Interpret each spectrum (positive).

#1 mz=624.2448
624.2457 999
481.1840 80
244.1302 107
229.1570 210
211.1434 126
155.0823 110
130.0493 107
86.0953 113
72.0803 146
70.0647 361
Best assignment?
C29H39N5NaO7S+; most likely C29H39N5O7S as [M+Na]+. No structure assigned. Another ion of the same compound would help confirm this. Eluted at 10.0 min.
Annotated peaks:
624.2457: C29H39N5NaO7S+ (precursor)
229.1570: C14H22NaO+
211.1434: C9H17N5O+•
155.0823: C7H11N2O2+
130.0493: C5H8NO3+
72.0803: C4H10N+
70.0647: C4H8N+

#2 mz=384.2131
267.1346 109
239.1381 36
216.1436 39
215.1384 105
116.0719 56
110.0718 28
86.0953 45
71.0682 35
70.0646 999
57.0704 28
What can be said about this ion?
C18H30N3O6+; most likely C18H29N3O6 as [M+H]+. No structure assigned. Eluted at 10.5 min.
Annotated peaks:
267.1346: C13H19N2O4+
70.0646: C4H8N+

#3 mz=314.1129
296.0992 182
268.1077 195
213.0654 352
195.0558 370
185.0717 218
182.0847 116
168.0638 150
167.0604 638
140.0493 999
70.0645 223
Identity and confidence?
C16H16N3O4+; most likely C16H15N3O4 as [M+H]+. No structure assigned. Eluted at 11.5 min.
Candidates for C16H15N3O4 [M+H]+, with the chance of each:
52% CC(O)C(NC(=O)c1cc2c(cn1)[nH]c1ccccc12)C(=O)O
48% other
Annotated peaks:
268.1077: C15H14N3O2+
213.0654: C12H9N2O2+
195.0558: C12H7N2O+
185.0717: C11H9N2O+
182.0847: C12H10N2+•
167.0604: C11H7N2+
140.0493: C10H6N+
70.0645: C4H8N+

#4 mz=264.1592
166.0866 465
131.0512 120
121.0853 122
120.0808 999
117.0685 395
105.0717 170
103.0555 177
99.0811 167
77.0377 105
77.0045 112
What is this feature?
C15H22NO3+; most likely C15H21NO3 as [M+H]+. No structure assigned. Eluted at 12.1 min.
Candidates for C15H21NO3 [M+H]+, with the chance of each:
34% 2-(4-methylpentanoylamino)-3-phenylpropanoic acid, CC(C)CCC(=O)NC(Cc1ccccc1)C(=O)O
29% Phe-C6:0, CCCCCC(=O)NC(Cc1ccccc1)C(=O)O
3% 2-(2-methylpentanoylamino)-3-phenylpropanoic acid, CCCC(C)C(=O)NC(Cc1ccccc1)C(=O)O
34% other
Annotated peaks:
166.0866: C9H12NO2+
120.0808: C8H10N+
99.0811: C6H11O+
77.0377: C6H5+

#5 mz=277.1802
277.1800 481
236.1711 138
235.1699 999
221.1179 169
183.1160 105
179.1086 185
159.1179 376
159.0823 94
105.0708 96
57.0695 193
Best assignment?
The ion is C17H25O3+. Eluted at 13.2 min.
Annotated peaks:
277.1800: C17H25O3+ (precursor)
235.1699: C15H23O2+
221.1179: C13H17O3+
159.1179: C12H15+
105.0708: C8H9+
57.0695: C4H9+

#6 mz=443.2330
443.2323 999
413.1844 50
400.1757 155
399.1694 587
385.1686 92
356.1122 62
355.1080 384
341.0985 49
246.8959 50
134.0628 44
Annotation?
The ion is C28H31N2O3+. Eluted at 13.8 min.
Annotated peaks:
443.2323: C28H31N2O3+ (precursor)
399.1694: C25H23N2O3+
385.1686: C25H23NO3+•

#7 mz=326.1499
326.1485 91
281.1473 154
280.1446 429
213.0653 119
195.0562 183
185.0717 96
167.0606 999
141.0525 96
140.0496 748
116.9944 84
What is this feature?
C18H20N3O3+; most likely C18H19N3O3 as [M+H]+. No structure assigned. Eluted at 14.4 min.
Candidates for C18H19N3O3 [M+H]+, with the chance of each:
5% CC(C)CC(NC(=O)c1cc2c(cn1)[nH]c1ccccc12)C(=O)O
5% CCC(C)C(NC(=O)c1cc2c(cn1)[nH]c1ccccc12)C(=O)O
90% other
Annotated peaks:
326.1485: C18H20N3O3+ (precursor)
280.1446: C17H18N3O+
213.0653: C12H9N2O2+
195.0562: C12H7N2O+
185.0717: C11H9N2O+
167.0606: C11H7N2+
140.0496: C10H6N+

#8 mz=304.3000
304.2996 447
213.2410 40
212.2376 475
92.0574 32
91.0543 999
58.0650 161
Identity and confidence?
The ion is C21H38N+. Likely class: Benzene and substituted derivatives. Eluted at 15.3 min.
Annotated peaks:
304.2996: C21H38N+ (precursor)
212.2376: C14H30N+
91.0543: C7H7+
58.0650: C3H8N+

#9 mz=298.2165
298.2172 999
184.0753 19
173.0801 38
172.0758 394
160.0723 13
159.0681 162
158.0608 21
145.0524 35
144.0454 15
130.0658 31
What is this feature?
[M+H]+ of C20H27NO; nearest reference CCCCCCCCC=CCc1cc(=O)c2ccccc2[nH]1, or a close isomer. Chain, branch and double-bond positions are not determined. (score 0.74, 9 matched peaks). Eluted at 15.6 min.
Annotated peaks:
298.2172: C20H28NO+ (precursor)
184.0753: C12H10NO+
172.0758: C11H10NO+
159.0681: C10H9NO+•
158.0608: C10H8NO+
130.0658: C9H8N+

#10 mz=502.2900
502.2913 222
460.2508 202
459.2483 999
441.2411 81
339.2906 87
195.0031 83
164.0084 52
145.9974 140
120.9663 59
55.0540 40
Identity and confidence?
The ion is C23H46NNaO7P+. Eluted at 17.1 min.
Annotated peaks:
502.2913: C23H46NNaO7P+ (precursor)
459.2483: C21H41NaO7P+
339.2906: C21H39O3+
195.0031: C3H9NaO6P+
164.0084: C2H8NNaO4P+
145.9974: C2H6NNaO3P+
55.0540: C4H7+

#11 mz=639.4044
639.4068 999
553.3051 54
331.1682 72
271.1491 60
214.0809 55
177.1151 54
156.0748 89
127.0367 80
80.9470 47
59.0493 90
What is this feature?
Unassigned. Eluted at 17.3 min.

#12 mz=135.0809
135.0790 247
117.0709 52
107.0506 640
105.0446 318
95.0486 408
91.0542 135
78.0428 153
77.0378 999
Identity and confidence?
The ion is C9H11O+. May be an in-source fragment. Eluted at 18.1 min.
Annotated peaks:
117.0709: C9H9+
95.0486: C6H7O+
91.0542: C7H7+
77.0378: C6H5+

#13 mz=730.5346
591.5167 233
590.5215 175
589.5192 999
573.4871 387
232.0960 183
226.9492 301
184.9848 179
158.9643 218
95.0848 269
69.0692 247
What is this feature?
Level 3: PE 35:2 | C40H76NO8P | [M+H]+. Eluted at 19.8 min.
Annotated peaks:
589.5192: C38H69O4+
573.4871: C37H65O4+
184.9848: C3H6O7P+
95.0848: C7H11+
69.0692: C5H9+

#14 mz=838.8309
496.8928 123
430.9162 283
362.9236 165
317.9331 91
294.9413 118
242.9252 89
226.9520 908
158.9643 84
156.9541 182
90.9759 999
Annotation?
No confident match or formula. Eluted at 20.5 min.

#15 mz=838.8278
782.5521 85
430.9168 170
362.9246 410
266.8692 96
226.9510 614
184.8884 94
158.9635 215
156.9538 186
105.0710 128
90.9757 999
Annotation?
No confident match or formula. Eluted at 20.8 min.

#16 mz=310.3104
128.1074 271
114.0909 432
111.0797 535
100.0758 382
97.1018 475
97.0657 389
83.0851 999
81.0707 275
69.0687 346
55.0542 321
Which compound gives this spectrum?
The ion is C20H40NO+. Eluted at 20.8 min.
Annotated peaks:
128.1074: C7H14NO+
114.0909: C6H12NO+
111.0797: C7H11O+
100.0758: C5H10NO+
97.1018: C7H13+
97.0657: C6H9O+
83.0851: C6H11+
81.0707: C6H9+
55.0542: C4H7+

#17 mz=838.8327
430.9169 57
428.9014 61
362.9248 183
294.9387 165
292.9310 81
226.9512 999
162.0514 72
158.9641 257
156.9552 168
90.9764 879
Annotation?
No annotation. Eluted at 21.6 min.

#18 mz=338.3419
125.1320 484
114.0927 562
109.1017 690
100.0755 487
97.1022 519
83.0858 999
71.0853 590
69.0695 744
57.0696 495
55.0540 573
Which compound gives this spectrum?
C22H44NO+; most likely C22H43NO as [M+H]+. No structure assigned. Eluted at 22.2 min.
Annotated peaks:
125.1320: C9H17+
109.1017: C8H13+
100.0755: C5H10NO+
97.1022: C7H13+
83.0858: C6H11+
71.0853: C5H11+
69.0695: C5H9+
57.0696: C4H9+
55.0540: C4H7+

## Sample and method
Organism: Pseudomonas aeruginosa
Acquired on: timsTOF Pro
Sample metadata: time: grown to OD600 about 2; strain: isolate CH4591; medium: LB medium; extract: methanol; method: reversed-phase C18 LC-MS, ESI positive, timsTOF Pro; material: bacterial cell pellet
Data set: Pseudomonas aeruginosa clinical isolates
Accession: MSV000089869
